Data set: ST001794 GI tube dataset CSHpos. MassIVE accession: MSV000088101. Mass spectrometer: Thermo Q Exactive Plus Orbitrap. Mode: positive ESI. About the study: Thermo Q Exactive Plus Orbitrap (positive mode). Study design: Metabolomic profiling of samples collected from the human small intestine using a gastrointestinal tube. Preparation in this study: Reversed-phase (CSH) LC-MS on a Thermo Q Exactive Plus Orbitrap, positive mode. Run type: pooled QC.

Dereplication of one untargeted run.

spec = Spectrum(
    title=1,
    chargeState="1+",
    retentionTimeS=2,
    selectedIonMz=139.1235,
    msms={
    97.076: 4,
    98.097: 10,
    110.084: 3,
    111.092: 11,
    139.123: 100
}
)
Ion formula C8H15N2+; adduct and structure open. Confidence 1.00.
Assigned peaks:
  139.123: C8H15N2+ (precursor)
  111.092: C6H11N2+ (C2H4 lost)
  98.097: C6H12N+ (C2H3N lost)
  97.076: C5H9N2+ (C3H6 lost)

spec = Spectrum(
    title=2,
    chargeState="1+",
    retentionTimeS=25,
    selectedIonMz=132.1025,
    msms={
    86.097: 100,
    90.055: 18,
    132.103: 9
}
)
Likely formula C6H13NO2 ([M+H]+, ion C6H14NO2+). Class: Carboxylic acids and derivatives. Confidence 0.99.
Chance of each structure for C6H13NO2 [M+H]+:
  Leucine, CC(C)CC(N)C(=O)O 50%
  2-(propylamino)propanoic acid, CCCNC(C)C(=O)O 4%
  2-(propan-2-ylamino)propanoic acid, CC(C)NC(C)C(=O)O 4%
  not listed 42%
Assigned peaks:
  132.103: C6H14NO2+ (precursor)
  90.055: C3H8NO2+ (C3H6 lost)
  86.097: C5H12N+ (CH2O2 lost)

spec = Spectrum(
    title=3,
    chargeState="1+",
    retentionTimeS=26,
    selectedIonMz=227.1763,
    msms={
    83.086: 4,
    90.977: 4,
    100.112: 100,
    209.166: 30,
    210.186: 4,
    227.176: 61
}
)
Ion formula C12H23N2O2+; adduct and structure open. Confidence 1.00.
Assigned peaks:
  227.176: C12H23N2O2+ (precursor)
  209.166: C12H21N2O+ (H2O lost)
  100.112: C6H14N+
  83.086: C6H11+

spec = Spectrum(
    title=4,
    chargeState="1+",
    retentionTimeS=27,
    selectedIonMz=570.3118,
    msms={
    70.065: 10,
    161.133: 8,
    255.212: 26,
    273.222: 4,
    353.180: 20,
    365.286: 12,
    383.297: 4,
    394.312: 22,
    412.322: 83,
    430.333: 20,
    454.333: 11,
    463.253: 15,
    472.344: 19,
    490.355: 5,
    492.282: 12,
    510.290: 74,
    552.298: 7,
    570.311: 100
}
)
Likely formula C29H47NO8S ([M+H]+, ion C29H48NO8S+). Confidence 0.96.
Assigned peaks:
  570.311: C29H48NO8S+ (precursor)
  510.290: C27H44NO6S+ (C2H4O2 lost)
  490.355: C29H48NO5+ (SO3 lost)
  472.344: C29H46NO4+ (H2O4S lost)
  463.253: C26H39O5S+
  430.333: C27H44NO3+
  412.322: C27H42NO2+
  394.312: C27H40NO+
  383.297: C26H39O2+
  365.286: C26H37O+
  273.222: C19H29O+
  255.212: C19H27+
  161.133: C12H17+
  70.065: C4H8N+

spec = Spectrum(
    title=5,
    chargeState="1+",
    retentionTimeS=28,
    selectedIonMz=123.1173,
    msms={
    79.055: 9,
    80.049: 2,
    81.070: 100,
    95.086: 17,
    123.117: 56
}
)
Ion formula C9H15+; adduct and structure open. Confidence 1.00.
Assigned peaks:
  123.117: C9H15+ (precursor)
  95.086: C7H11+ (C2H4 lost)
  81.070: C6H9+ (C3H6 lost)
  79.055: C6H7+ (C3H8 lost)

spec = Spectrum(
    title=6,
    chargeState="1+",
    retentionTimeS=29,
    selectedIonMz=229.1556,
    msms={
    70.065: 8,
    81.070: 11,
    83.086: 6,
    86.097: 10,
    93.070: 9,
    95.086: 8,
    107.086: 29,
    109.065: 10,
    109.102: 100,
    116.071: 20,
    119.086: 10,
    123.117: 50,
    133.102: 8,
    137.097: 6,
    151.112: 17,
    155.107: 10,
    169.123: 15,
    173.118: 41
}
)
Ion formula probably C11H21N2O3+. Confidence 0.63.
Assigned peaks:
  173.118: C9H17O3+ (C2H4N2 lost)
  169.123: C10H17O2+ (CH4N2O lost)
  155.107: C9H15O2+ (C2H6N2O lost)
  151.112: C10H15O+ (CH6N2O2 lost)
  137.097: C9H13O+ (C2H8N2O2 lost)
  133.102: C10H13+ (CH8N2O3 lost)
  123.117: C9H15+
  119.086: C9H11+
  116.071: C5H10NO2+
  109.102: C8H13+
  109.065: C7H9O+
  107.086: C8H11+
  95.086: C7H11+
  93.070: C7H9+
  86.097: C5H12N+
  83.086: C6H11+
  81.070: C6H9+
  70.065: C4H8N+

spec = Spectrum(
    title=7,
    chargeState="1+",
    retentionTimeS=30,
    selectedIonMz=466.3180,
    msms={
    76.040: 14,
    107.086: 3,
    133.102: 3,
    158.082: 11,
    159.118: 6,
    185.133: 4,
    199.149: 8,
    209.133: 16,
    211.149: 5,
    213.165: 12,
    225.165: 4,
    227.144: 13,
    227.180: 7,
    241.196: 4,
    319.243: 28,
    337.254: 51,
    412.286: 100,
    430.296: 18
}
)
Neutral formula C26H43NO6 ([M+H]+); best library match glycocholic acid, SMILES CC(CCC(=O)NCC(=O)O)C1CCC2C3C(O)CC4CC(O)CCC4(C)C3CC(O)C12C. (Steroids and steroid derivatives).
Assigned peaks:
  430.296: C26H40NO4+ (2 H2O lost)
  412.286: C26H38NO3+ (3 H2O lost)
  337.254: C24H33O+
  319.243: C24H31+
  241.196: C18H25+
  227.180: C17H23+
  227.144: C16H19O+
  225.165: C17H21+
  213.165: C16H21+
  211.149: C16H19+
  209.133: C16H17+
  199.149: C15H19+
  185.133: C14H17+
  159.118: C12H15+
  158.082: C7H12NO3+ from *C(C)CCC(=O)NCC(=O)O
  133.102: C10H13+
  107.086: C8H11+
  76.040: C2H6NO2+

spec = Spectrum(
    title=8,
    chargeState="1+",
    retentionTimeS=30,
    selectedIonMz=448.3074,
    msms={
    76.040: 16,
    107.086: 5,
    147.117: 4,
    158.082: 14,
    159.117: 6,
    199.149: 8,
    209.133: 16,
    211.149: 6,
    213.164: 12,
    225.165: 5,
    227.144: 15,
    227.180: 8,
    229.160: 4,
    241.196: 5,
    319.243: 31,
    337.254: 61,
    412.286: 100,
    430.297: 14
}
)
Ion formula C26H42NO5+; adduct and structure open. Confidence 1.00.
Assigned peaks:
  430.297: C26H40NO4+ (H2O lost)
  412.286: C26H38NO3+ (2 H2O lost)
  337.254: C24H33O+
  319.243: C24H31+
  241.196: C18H25+
  227.180: C17H23+
  227.144: C16H19O+
  225.165: C17H21+
  213.164: C16H21+
  211.149: C16H19+
  209.133: C16H17+
  199.149: C15H19+
  159.117: C12H15+
  158.082: C7H12NO3+
  107.086: C8H11+
  76.040: C2H6NO2+

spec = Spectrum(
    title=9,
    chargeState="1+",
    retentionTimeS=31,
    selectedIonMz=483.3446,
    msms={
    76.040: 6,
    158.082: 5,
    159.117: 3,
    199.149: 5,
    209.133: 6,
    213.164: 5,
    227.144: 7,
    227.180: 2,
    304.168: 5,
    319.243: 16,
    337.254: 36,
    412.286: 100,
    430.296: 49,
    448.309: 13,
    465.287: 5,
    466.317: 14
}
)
Formula C26H43NO6, ion [M+NH4]+. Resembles glycocholic acid (C1C(O)CCC2(C)C1CC(O)C1C2CC(O)C2(C)C(C(C)CCC(=O)NCC(=O)O)CCC12) but not peak for peak; possibly an isomer. Belongs to Lipids and lipid-like molecules / Steroids and steroid derivatives.
Assigned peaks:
  412.286: C26H38NO3+ (H9NO3 lost)
  337.254: C24H33O+
  319.243: C24H31+
  227.144: C16H19O+
  213.164: C16H21+
  209.133: C16H17+
  158.082: C7H12NO3+
  76.040: C2H6NO2+

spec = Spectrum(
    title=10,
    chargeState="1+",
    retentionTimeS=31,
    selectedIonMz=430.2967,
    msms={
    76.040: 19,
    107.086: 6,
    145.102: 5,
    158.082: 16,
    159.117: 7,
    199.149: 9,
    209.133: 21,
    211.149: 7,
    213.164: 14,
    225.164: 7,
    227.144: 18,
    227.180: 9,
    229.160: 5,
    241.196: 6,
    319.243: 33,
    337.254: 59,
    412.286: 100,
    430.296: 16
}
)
Ion formula C26H40NO4+; adduct and structure open. Class: Steroids and steroid derivatives. Confidence 1.00.
Assigned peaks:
  430.296: C26H40NO4+ (precursor)
  412.286: C26H38NO3+ (H2O lost)
  337.254: C24H33O+ (C2H7NO3 lost)
  319.243: C24H31+
  241.196: C18H25+
  229.160: C16H21O+
  227.180: C17H23+
  227.144: C16H19O+
  225.164: C17H21+
  213.164: C16H21+
  211.149: C16H19+
  209.133: C16H17+
  199.149: C15H19+
  159.117: C12H15+
  158.082: C7H12NO3+
  145.102: C11H13+
  107.086: C8H11+
  76.040: C2H6NO2+

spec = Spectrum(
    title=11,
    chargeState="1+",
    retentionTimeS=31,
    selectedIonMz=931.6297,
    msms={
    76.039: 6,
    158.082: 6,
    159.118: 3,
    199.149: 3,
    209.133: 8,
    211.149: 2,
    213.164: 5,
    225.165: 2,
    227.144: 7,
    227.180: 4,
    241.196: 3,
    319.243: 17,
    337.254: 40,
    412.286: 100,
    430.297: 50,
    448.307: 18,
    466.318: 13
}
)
Ion formula C52H87N2O12+; adduct and structure open. Class: Steroids and steroid derivatives. Confidence 1.00.
Chance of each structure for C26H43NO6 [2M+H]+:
  glycocholic acid, CC(CCC(=O)NCC(=O)O)C1CCC2C3C(O)CC4CC(O)CCC4(C)C3CC(O)C12C 30%
  CC(CCC(=O)NCC(=O)O)C1CCC2C3(O)CCC4CC(O)CCC4(C)C3CC(O)C12C 8%
  glycohyocholic acid, CC(CCC(=O)NCC(=O)O)C1CCC2C3C(O)C(O)C4CC(O)CCC4(C)C3CCC12C 5%
  not listed 57%
Assigned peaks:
  466.318: C26H44NO6+
  448.307: C26H42NO5+
  430.297: C26H40NO4+
  412.286: C26H38NO3+
  337.254: C24H33O+
  319.243: C24H31+
  227.144: C16H19O+
  213.164: C16H21+
  209.133: C16H17+
  158.082: C7H12NO3+
  76.039: C2H6NO2+

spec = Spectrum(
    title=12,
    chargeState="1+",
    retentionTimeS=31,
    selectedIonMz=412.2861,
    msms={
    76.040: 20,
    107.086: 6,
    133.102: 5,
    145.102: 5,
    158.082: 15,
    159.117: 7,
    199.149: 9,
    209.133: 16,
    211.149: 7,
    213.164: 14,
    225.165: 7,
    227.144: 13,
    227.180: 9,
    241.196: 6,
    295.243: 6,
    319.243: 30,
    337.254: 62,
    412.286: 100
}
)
Ion formula C26H38NO3+; adduct and structure open. Class: Steroids and steroid derivatives. Possibly formed in the source. Confidence 0.99.
Assigned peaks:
  412.286: C26H38NO3+ (precursor)
  337.254: C24H33O+ (C2H5NO2 lost)
  319.243: C24H31+ (C2H7NO3 lost)
  295.243: C22H31+
  241.196: C18H25+
  227.180: C17H23+
  227.144: C16H19O+
  225.165: C17H21+
  213.164: C16H21+
  211.149: C16H19+
  209.133: C16H17+
  199.149: C15H19+
  159.117: C12H15+
  158.082: C7H12NO3+
  145.102: C11H13+
  133.102: C10H13+
  107.086: C8H11+
  76.040: C2H6NO2+

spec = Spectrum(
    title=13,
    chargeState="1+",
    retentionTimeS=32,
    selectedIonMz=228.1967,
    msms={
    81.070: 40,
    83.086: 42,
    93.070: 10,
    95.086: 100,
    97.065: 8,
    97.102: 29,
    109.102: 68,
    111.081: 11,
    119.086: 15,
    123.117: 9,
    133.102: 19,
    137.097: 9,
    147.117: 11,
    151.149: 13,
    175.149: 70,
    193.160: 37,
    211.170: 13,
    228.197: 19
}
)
Ion formula C13H26NO2+; adduct and structure open. Class: Fatty Acyls. Confidence 1.00.
Assigned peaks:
  228.197: C13H26NO2+ (precursor)
  211.170: C13H23O2+ (NH3 lost)
  193.160: C13H21O+ (H2O + NH3 lost)
  175.149: C13H19+ (2 H2O + NH3 lost)
  151.149: C11H19+ (C2H7NO2 lost)
  147.117: C11H15+ (C2H11NO2 lost)
  133.102: C10H13+ (C3H13NO2 lost)
  123.117: C9H15+
  119.086: C9H11+
  111.081: C7H11O+
  109.102: C8H13+
  97.102: C7H13+
  97.065: C6H9O+
  95.086: C7H11+
  93.070: C7H9+
  83.086: C6H11+
  81.070: C6H9+

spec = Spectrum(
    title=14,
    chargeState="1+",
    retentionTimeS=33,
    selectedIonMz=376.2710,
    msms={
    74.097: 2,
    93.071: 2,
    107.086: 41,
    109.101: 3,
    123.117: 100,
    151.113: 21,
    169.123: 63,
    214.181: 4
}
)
Ion formula C19H38NO6+; adduct and structure open. Confidence 0.99.
Assigned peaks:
  214.181: C12H24NO2+
  169.123: C10H17O2+
  151.113: C10H15O+
  123.117: C9H15+
  107.086: C8H11+

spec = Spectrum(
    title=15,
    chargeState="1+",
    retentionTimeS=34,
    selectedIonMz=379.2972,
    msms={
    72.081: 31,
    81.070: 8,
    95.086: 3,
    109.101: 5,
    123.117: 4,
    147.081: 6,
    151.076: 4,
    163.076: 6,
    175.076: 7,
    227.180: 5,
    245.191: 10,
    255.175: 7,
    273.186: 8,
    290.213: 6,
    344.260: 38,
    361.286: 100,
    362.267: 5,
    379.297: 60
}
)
Likely formula C22H38N2O3 ([M+H]+, ion C22H39N2O3+). Confidence 0.89.
Assigned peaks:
  379.297: C22H39N2O3+ (precursor)
  361.286: C22H37N2O2+ (H2O lost)
  344.260: C22H34NO2+ (H2O + NH3 lost)
  290.213: C18H28NO2+ (C4H11NO lost)
  245.191: C17H25O+
  175.076: C11H11O2+
  163.076: C10H11O2+
  151.076: C9H11O2+
  147.081: C10H11O+
  109.101: C8H13+
  81.070: C6H9+
  72.081: C4H10N+

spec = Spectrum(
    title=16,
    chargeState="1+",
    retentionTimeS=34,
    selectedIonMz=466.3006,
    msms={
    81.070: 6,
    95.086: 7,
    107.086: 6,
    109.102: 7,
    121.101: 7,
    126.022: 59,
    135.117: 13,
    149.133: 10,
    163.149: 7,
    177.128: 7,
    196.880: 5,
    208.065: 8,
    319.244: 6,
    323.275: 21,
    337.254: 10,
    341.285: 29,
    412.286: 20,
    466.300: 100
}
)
Ion formula C26H44NO4S+; adduct and structure open. Class: Steroids and steroid derivatives. Confidence 1.00.
Assigned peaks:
  466.300: C26H44NO4S+ (precursor)
  412.286: C26H38NO3+ (H6OS lost)
  341.285: C24H37O+
  337.254: C24H33O+
  323.275: C24H35+
  319.244: C24H31+
  208.065: C7H14NO4S+
  177.128: C12H17O+
  163.149: C12H19+
  149.133: C11H17+
  135.117: C10H15+
  126.022: C2H8NO3S+
  121.101: C9H13+
  109.102: C8H13+
  107.086: C8H11+
  95.086: C7H11+
  81.070: C6H9+

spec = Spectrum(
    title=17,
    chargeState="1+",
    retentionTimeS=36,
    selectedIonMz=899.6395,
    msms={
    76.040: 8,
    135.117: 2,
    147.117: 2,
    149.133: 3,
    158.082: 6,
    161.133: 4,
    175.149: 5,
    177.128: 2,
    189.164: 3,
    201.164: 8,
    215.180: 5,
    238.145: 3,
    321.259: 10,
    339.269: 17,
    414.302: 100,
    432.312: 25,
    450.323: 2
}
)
Ion formula C52H87N2O10+; adduct and structure open. Class: Steroids and steroid derivatives. Confidence 1.00.
Chance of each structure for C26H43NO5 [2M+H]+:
  glycodeoxycholic acid, CC(CCC(=O)NCC(=O)O)C1CCC2C3CCC4CC(O)CCC4(C)C3CC(O)C12C 30%
  Glycoursodeoxycholic acid, CC(CCC(=O)NCC(=O)O)C1CCC2C3C(O)CC4CC(O)CCC4(C)C3CCC12C 29%
  Glycohyodeoxycholic acid, CC(CCC(=O)NCC(=O)O)C1CCC2C3CC(O)C4CC(O)CCC4(C)C3CCC12C 4%
  not listed 37%
Assigned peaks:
  432.312: C26H42NO4+
  414.302: C26H40NO3+
  339.269: C24H35O+
  321.259: C24H33+
  215.180: C16H23+
  201.164: C15H21+
  175.149: C13H19+
  158.082: C7H12NO3+
  76.040: C2H6NO2+

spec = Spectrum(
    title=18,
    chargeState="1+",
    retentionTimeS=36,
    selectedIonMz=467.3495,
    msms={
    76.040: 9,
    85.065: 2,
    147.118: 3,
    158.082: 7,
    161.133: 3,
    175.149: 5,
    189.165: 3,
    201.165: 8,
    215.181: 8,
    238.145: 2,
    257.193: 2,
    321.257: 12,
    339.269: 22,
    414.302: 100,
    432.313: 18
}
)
Glycoursodeoxycholic acid, CC(CCC(=O)NCC(=O)O)C1CCC2C3C(O)CC4CC(O)CCC4(C)C3CCC12C or a close isomer (C26H43NO5, [M+NH4]+). Class: Steroids and steroid derivatives. Confidence 0.94.
Chance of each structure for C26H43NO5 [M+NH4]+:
  Glycoursodeoxycholic acid, CC(CCC(=O)NCC(=O)O)C1CCC2C3C(O)CC4CC(O)CCC4(C)C3CCC12C 29%
  glycodeoxycholic acid, CC(CCC(=O)NCC(=O)O)C1CCC2C3CCC4CC(O)CCC4(C)C3CC(O)C12C 12%
  Glycohyodeoxycholic acid, CC(CCC(=O)NCC(=O)O)C1CCC2C3CC(O)C4CC(O)CCC4(C)C3CCC12C 6%
  not listed 53%
Assigned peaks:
  432.313: C26H42NO4+ (H2O + NH3 lost)
  414.302: C26H40NO3+ (2 H2O + NH3 lost)
  339.269: C24H35O+
  215.181: C16H23+
  201.165: C15H21+
  175.149: C13H19+
  158.082: C7H12NO3+
  76.040: C2H6NO2+

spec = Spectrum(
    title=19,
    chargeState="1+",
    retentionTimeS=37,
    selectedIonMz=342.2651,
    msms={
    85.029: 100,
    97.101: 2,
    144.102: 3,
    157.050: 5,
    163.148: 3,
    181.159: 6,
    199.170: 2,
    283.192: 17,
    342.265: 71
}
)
Lipid: CAR 12:1 (C19H35NO4, [M+H]+). Double-bond position and branching are not determined.
Assigned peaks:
  342.265: C19H36NO4+ (precursor)
  283.192: C16H27O4+ (C3H9N lost)
  181.159: C12H21O+
  157.050: C7H9O4+
  85.029: C4H5O2+

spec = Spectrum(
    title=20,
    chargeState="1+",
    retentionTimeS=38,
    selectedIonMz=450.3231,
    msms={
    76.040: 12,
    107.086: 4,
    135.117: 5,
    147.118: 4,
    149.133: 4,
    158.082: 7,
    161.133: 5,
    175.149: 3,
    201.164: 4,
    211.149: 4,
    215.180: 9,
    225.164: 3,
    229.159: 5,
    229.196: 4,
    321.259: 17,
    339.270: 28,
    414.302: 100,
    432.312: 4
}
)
Glycoursodeoxycholic acid, CC(CCC(=O)NCC(=O)O)C1CCC2C3C(O)CC4CC(O)CCC4(C)C3CCC12C or a close isomer (C26H43NO5, [M+H]+). Confidence 0.99.
Chance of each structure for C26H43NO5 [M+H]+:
  glycodeoxycholic acid, CC(CCC(=O)NCC(=O)O)C1CCC2C3CCC4CC(O)CCC4(C)C3CC(O)C12C 30%
  Glycoursodeoxycholic acid, CC(CCC(=O)NCC(=O)O)C1CCC2C3C(O)CC4CC(O)CCC4(C)C3CCC12C 11%
  not listed 59%
Assigned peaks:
  432.312: C26H42NO4+ (H2O lost)
  414.302: C26H40NO3+ (2 H2O lost)
  339.270: C24H35O+
  321.259: C24H33+
  229.159: C16H21O+
  215.180: C16H23+
  211.149: C16H19+
  201.164: C15H21+
  161.133: C12H17+
  158.082: C7H12NO3+
  135.117: C10H15+
  76.040: C2H6NO2+
